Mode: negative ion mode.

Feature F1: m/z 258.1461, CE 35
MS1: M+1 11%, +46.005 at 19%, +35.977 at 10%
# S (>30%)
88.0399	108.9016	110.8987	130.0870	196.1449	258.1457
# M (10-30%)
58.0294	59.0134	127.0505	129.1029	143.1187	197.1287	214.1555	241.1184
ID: C11H20N3O4-; most likely C11H21N3O4 as [M-H]-. No structure assigned. Likely class: Carboxylic acids and derivatives. Confidence 0.96. Eluted at 184 s.
Peaks:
  58.0294: C2H4NO-
  59.0134: C2H3O2-
  88.0399: C3H6NO2-
  127.0505: C5H7N2O2-
  129.1029: C6H13N2O-
  130.0870: C6H12NO2-
  143.1187: C7H15N2O-
  196.1449: C10H18N3O-
  197.1287: C10H17N2O2-
  214.1555: C10H20N3O2-
  241.1184: C11H17N2O4-
  258.1457: precursor

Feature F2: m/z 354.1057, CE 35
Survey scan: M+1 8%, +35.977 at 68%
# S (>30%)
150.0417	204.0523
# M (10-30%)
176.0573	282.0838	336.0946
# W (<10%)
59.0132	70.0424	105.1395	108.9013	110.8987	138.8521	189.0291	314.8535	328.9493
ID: C13H16N5O7-; most likely C13H17N5O7 as [M-H]-. No structure assigned. Likely class: Purine nucleosides. Confidence 0.96. Eluted at 277 s.
Peaks:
  59.0132: C2H3O2-
  150.0417: C5H4N5O-
  176.0573: C7H6N5O-
  189.0291: C9H5N2O3-
  204.0523: C8H6N5O2-
  282.0838: C10H12N5O5-
  336.0946: C13H14N5O6-
Ranked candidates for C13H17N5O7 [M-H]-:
  CC1(O)Nc2nc3c(ncn3C3OC(CO)C(O)C3O)c(=O)n2C1O 12%
  CC(=O)C(O)Nc1nc2c(ncn2C2OC(CO)C(O)C2O)c(=O)[nH]1 (in silico) 6%
  CC1(O)C(O)Nc2nc3c(ncn3C3OC(CO)C(O)C3O)c(=O)n21 3%
  not listed 79%

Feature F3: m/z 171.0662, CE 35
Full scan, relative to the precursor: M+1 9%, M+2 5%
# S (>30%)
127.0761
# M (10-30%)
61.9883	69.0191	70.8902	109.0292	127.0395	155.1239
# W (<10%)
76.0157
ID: Ion formula C8H11O4-; adduct and structure open. Confidence 0.99. Eluted at 183 s.
Peaks:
  109.0292: C6H5O2-
  127.0395: C6H7O3-
  127.0761: C7H11O2-

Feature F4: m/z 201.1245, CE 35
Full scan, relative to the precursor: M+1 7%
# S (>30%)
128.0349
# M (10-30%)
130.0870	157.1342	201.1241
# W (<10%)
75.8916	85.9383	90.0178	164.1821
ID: C9H17N2O3-; most likely C9H18N2O3 as [M-H]-. No structure assigned. Likely class: Carboxylic acids and derivatives. Confidence 0.92. Eluted at 183 s.
Peaks:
  128.0349: C5H6NO3-
  130.0870: C6H12NO2-
  157.1342: C8H17N2O-
  201.1241: precursor

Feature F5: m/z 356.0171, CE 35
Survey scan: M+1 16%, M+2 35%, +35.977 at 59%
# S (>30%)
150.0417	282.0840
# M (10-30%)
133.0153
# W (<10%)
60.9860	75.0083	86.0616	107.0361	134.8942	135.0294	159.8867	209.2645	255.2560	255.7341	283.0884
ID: No confident match or formula. Eluted at 282 s.

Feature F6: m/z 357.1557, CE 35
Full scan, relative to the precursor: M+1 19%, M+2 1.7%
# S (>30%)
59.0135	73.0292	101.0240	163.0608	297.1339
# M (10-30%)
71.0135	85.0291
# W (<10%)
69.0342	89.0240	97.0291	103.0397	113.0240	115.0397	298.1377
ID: Ion formula C17H25O8-; adduct and structure open. Confidence 1.00. Eluted at 81 s.
Peaks:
  59.0135: C2H3O2-
  71.0135: C3H3O2-
  73.0292: C3H5O2-
  85.0291: C4H5O2-
  89.0240: C3H5O3-
  97.0291: C5H5O2-
  101.0240: C4H5O3-
  103.0397: C4H7O3-
  113.0240: C5H5O3-
  115.0397: C5H7O3-
  163.0608: C6H11O5-
  297.1339: C15H21O6-

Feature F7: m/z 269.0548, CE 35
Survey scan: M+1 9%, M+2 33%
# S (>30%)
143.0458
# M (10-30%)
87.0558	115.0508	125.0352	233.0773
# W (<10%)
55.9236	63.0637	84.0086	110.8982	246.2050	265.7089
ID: C8H14ClN2O6-; most likely C8H14N2O6 as [M+Cl]-. No structure assigned. Confidence 0.94. Eluted at 239 s.
Peaks:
  84.0086: C3H2NO2-
  87.0558: C3H7N2O-
  115.0508: C4H7N2O2-
  125.0352: C5H5N2O2-
  143.0458: C5H7N2O3-
  233.0773: C8H13N2O6-
Ranked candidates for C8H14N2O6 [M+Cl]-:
  O=CNCC(=O)NC1OC(CO)C(O)C1O 25%
  O=CNCC(=O)NC1OCC(O)C(O)C1O (in silico) 10%
  NC(=O)CN(C=O)C1OC(CO)C(O)C1O 6%
  not listed 59%

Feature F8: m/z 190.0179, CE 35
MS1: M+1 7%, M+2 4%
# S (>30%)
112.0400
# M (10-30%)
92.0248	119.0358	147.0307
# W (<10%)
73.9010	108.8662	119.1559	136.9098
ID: C6H8NO4S-; most likely C6H9NO4S as [M-H]-. No structure assigned. Likely class: Carboxylic acids and derivatives. Confidence 0.96. Eluted at 140 s.
Peaks:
  112.0400: C5H6NO2-
Ranked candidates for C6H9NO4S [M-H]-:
  2-(2-oxopropanoylamino)-3-sulfanylpropanoic acid, CC(=O)C(=O)NC(CS)C(=O)O (in silico) 7%
  2-methyl-1,3-thiazolidine-2,4-dicarboxylic acid, CC1(C(=O)O)NC(C(=O)O)CS1 6%
  not listed 87%

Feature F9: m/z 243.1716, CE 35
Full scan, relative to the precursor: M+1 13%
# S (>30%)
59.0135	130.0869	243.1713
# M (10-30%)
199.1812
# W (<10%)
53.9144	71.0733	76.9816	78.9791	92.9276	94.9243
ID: C12H23N2O3-; most likely C12H24N2O3 as [M-H]-. No structure assigned. Confidence 0.70. Eluted at 86 s.
Peaks:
  59.0135: C2H3O2-
  130.0869: C6H12NO2-
  199.1812: C11H23N2O-
  243.1713: precursor

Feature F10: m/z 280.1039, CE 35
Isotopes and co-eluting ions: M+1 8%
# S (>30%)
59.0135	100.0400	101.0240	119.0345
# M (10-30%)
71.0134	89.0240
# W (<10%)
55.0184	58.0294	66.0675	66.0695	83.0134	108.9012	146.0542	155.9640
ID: Ion formula C10H18NO8-; adduct and structure open. Confidence 1.00. Eluted at 279 s.
Peaks:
  58.0294: C2H4NO-
  59.0135: C2H3O2-
  71.0134: C3H3O2-
  83.0134: C4H3O2-
  89.0240: C3H5O3-
  100.0400: C4H6NO2-
  101.0240: C4H5O3-
  119.0345: C4H7O4-

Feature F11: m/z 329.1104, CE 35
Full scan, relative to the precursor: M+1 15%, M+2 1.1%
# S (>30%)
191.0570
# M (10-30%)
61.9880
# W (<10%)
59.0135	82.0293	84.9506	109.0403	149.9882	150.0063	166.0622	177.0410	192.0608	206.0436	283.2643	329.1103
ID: Level 4: C12H17N4O7-. Eluted at 159 s.
Peaks:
  82.0293: C4H4NO-
  109.0403: C5H5N2O-
  191.0570: C8H7N4O2-
  329.1103: precursor

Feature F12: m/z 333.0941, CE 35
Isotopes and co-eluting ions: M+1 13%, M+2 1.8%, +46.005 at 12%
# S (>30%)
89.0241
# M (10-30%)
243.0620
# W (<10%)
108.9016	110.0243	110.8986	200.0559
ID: Best ion formula, uncertain: C12H17N2O9-. Confidence 0.60. Eluted at 156 s.
Peaks:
  89.0241: C3H5O3-
  110.0243: C5H4NO2-
  243.0620: C9H11N2O6-

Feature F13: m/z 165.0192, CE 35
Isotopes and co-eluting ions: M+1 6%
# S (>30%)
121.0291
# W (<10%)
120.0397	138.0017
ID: C8H5O4-; most likely C8H6O4 as [M-H]-. No structure assigned. Confidence 0.90. Eluted at 110 s.
Peaks:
  121.0291: C7H5O2-

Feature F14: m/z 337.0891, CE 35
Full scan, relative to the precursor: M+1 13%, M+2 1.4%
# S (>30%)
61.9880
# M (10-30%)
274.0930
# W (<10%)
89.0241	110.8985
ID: Best ion formula, uncertain: C11H17N2O10-. Confidence 0.68. Eluted at 169 s.
Peaks:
  89.0241: C3H5O3-

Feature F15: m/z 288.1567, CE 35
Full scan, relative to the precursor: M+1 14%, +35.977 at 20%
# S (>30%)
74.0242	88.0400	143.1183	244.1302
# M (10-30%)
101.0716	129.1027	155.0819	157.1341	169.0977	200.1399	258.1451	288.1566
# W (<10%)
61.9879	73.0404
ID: C12H22N3O5-; most likely C12H23N3O5 as [M-H]-. No structure assigned. Confidence 0.98. Eluted at 181 s.
Peaks:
  73.0404: C2H5N2O-
  74.0242: C2H4NO2-
  88.0400: C3H6NO2-
  101.0716: C4H9N2O-
  129.1027: C6H13N2O-
  143.1183: C7H15N2O-
  155.0819: C7H11N2O2-
  157.1341: C8H17N2O-
  169.0977: C8H13N2O2-
  200.1399: C9H18N3O2-
  244.1302: C10H18N3O4-
  258.1451: C11H20N3O4-
  288.1566: precursor

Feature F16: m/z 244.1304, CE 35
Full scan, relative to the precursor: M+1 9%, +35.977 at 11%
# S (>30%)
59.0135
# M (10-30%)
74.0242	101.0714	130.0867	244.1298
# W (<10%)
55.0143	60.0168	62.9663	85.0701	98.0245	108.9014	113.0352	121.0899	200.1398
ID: Ion formula C10H18N3O4-; adduct and structure open. Confidence 1.00. Eluted at 183 s.
Peaks:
  59.0135: C2H3O2-
  74.0242: C2H4NO2-
  98.0245: C4H4NO2-
  101.0714: C4H9N2O-
  113.0352: C4H5N2O2-
  130.0867: C6H12NO2-
  200.1398: C9H18N3O2-
  244.1298: precursor

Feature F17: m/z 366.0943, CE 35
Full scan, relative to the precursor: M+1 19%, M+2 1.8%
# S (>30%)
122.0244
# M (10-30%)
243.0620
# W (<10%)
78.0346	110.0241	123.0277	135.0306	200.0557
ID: Ion C15H16N3O8-; neutral C15H17N3O8, RDBE 9; structure open. Eluted at 149 s.
Peaks:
  78.0346: C5H4N-
  110.0241: C5H4NO2-
  122.0244: C6H4NO2-
  243.0620: C9H11N2O6-

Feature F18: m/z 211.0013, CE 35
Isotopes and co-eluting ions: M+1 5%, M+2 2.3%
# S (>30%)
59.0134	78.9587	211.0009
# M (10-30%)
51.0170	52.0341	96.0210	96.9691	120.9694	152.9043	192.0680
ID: C5H8O7P-; most likely C5H9O7P as [M-H]-. No structure assigned. Confidence 0.93. Eluted at 183 s.
Peaks:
  59.0134: C2H3O2-
  78.9587: O3P-
  96.0210: C5H4O2-•
  96.9691: H2O4P-
  120.9694: C2H2O4P-
  211.0009: precursor
Ranked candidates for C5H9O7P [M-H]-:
  O=P1(O)OC2OCC(O)C(O)C2O1 15%
  O=P1(O)OC2OC(CO)C(O)C2O1 14%
  not listed 71%

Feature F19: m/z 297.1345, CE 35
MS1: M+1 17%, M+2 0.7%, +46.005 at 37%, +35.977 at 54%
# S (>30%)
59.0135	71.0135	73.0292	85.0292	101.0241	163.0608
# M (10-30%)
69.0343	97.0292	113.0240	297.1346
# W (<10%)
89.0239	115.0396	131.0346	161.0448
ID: Ion formula C15H21O6-; adduct and structure open. Confidence 1.00. Eluted at 81 s.
Peaks:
  59.0135: C2H3O2-
  69.0343: C4H5O-
  71.0135: C3H3O2-
  73.0292: C3H5O2-
  85.0292: C4H5O2-
  89.0239: C3H5O3-
  97.0292: C5H5O2-
  101.0241: C4H5O3-
  113.0240: C5H5O3-
  115.0396: C5H7O3-
  131.0346: C5H7O4-
  161.0448: C6H9O5-
  163.0608: C6H11O5-
  297.1346: precursor

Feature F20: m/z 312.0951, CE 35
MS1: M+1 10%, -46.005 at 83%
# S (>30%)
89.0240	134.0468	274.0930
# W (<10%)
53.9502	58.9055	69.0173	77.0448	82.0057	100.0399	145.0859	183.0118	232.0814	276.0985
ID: Ion formula C11H14N5O6-; adduct and structure open. Confidence 0.97. Eluted at 162 s.
Peaks:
  89.0240: C3H5O3-
  134.0468: C5H4N5-

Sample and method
Organism or sample type: Vibrio cholerae
Acquired on: Thermo Fusion Orbitrap
Study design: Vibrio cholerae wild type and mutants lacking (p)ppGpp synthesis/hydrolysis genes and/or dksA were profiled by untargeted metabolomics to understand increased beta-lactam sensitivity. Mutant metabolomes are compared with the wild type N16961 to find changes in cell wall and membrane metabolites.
Material: bacterial cells
Strain: N16961 background
Method: hilic neg
This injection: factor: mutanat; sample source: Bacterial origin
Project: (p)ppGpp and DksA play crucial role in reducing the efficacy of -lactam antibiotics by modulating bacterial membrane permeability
